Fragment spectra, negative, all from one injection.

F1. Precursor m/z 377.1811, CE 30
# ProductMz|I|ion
57.0347|71|C3H5O-
59.0137|100|C2H3O2-
64.9848|62|
128.0914|44|
Composition C17H29O9-; not identified further. Retention time: 590 s.

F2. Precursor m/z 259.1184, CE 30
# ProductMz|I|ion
57.0346|16|C3H5O-
59.0138|53|C2H3O2-
59.9709|10|
72.9332|12|
87.0085|100|C3H3O3-
99.0455|14|C5H7O2-
111.0819|21|C7H11O-
143.0706|17|C7H11O3-
259.1190|81|precursor
Composition C12H19O6-; not identified further. Retention time: 590 s.

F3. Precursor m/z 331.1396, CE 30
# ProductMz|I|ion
57.0348|8|C3H5O-
59.0138|100|C2H3O2-
87.0092|12|C3H3O3-
113.0610|10|C6H9O2-
271.1199|15|
303.2216|9|
Composition C15H23O8-; not identified further. Retention time: 590 s.

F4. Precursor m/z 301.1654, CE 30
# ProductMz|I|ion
57.0348|17|C3H5O-
59.0138|100|C2H3O2-
70.9317|18|
87.0087|47|C3H3O3-
87.0453|21|C4H7O2-
113.0608|32|C6H9O2-
172.0801|17|
301.1666|49|precursor
Composition C15H25O6-; not identified further. Retention time: 590 s.

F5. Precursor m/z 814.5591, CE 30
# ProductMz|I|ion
230.9286|18|
255.2325|61|C16H31O2-
265.2175|85|C17H29O2-
267.2346|67|
277.2169|100|C18H29O2-
740.5259|49|
PC 16:0_18:3, C42H78NO8P, [M+CH3COO]-; phosphatidylcholine by its class-specific fragments. Retention time: 591 s.

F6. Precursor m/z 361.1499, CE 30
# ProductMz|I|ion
57.0344|18|C3H5O-
59.0137|100|C2H3O2-
65.0832|17|
97.0668|23|C6H9O-
Composition C16H25O9-; not identified further. Retention time: 591 s.

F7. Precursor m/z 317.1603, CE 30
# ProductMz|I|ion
57.0347|24|C3H5O-
59.0137|100|C2H3O2-
62.0576|11|
87.0089|33|C3H3O3-
99.0453|52|C5H7O2-
113.0609|16|C6H9O2-
143.0710|12|C7H11O3-
186.8433|13|
205.9788|12|
234.9742|12|
317.1592|20|precursor
Composition C15H25O7-; not identified further. Retention time: 592 s.

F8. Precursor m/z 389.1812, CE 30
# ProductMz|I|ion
59.0138|100|C2H3O2-
110.0280|6|
226.8906|8|
301.7815|8|
310.8992|6|
Composition C18H29O9-; not identified further. Retention time: 592 s.

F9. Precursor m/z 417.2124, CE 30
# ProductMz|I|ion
59.0138|100|C2H3O2-
76.9492|11|
83.8979|11|
87.0086|16|C3H3O3-
99.0456|17|C5H7O2-
126.9604|10|
281.2093|13|
Composition C20H33O9-; not identified further. Retention time: 592 s.

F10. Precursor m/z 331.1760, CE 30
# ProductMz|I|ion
59.0138|100|C2H3O2-
87.0087|12|C3H3O3-
93.0051|8|
133.0204|7|
147.9236|9|
152.8356|9|
256.8065|9|
271.1194|22|C13H19O6- loss of C3H8O
331.1774|21|precursor
Composition C16H27O7-; not identified further. Retention time: 592 s.

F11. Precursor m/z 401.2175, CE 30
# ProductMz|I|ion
59.0137|100|C2H3O2-
81.9014|15|
87.0085|18|C3H3O3-
93.0047|14|
113.0608|18|C6H9O2-
Composition C20H33O8-; not identified further. Retention time: 592 s.

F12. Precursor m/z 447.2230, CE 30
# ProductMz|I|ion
59.0139|98|C2H3O2-
66.0672|43|
87.0089|100|C3H3O3-
113.0613|48|C6H9O2-
174.1336|42|
Composition C21H35O10-; not identified further. Retention time: 592 s.

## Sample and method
Sample origin: Caenorhabditis elegans
Acquired on: Thermo Orbitrap ID-X Tribrid
Study design: Lipidomics of C. elegans comparing wild type, osm-8 null mutants and osm-8; ptr-23 double mutants grown under isotonic conditions. The study asks how skin-expressed osm-8 and ptr-23 alter lysosomal lipids such as BMP.
This injection: medium: NGM plates with OP50, 51 mM NaCl; time: day 1 adult; genotype: osm-8(dr170) mutant; method: negative mode lipidomics, C18; material: whole worms (day 1 adults)
Data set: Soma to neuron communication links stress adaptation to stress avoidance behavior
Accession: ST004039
